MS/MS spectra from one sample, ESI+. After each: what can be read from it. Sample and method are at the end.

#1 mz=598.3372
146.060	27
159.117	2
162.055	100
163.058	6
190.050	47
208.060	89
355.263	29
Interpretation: Unknown. Retention 5.6 min.

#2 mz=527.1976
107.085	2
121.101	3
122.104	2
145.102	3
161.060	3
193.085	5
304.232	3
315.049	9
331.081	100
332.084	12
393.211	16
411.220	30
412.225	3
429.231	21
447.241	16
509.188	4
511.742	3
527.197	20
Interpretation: No annotation. Retention 4.4 min.

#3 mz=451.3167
81.070	22	C6H9+
93.070	13	C7H9+
95.086	43	C7H11+
107.085	26	C8H11+
109.101	62	C8H13+
119.085	23	C9H11+
121.101	26	C9H13+
133.101	31	C10H13+
140.068	26
145.101	23	C11H13+
159.116	61	C12H15+
189.163	30	C14H21+
201.163	32	C15H21+
204.174	66	C14H22N+
267.207	80	C15H27N2O2+
290.214	40
353.243	28	C19H33N2O4+
451.317	100	precursor
Interpretation: Formula only (level 4): ion C25H43N2O5+; adduct uncertain. Retention 5.5 min.

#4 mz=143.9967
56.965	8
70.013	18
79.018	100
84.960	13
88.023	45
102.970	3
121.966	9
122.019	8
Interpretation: No confident match or formula. Retention 4.5 min.

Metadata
Organism or sample type: Mus musculus
Mass spectrometer: Q Exactive
Preparation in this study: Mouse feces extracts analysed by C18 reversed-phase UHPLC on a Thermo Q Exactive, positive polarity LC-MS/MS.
This injection: material: feces; genotype: Fpr1 knockout; medium: normal chow diet
Dataset: SEED - Fpr1
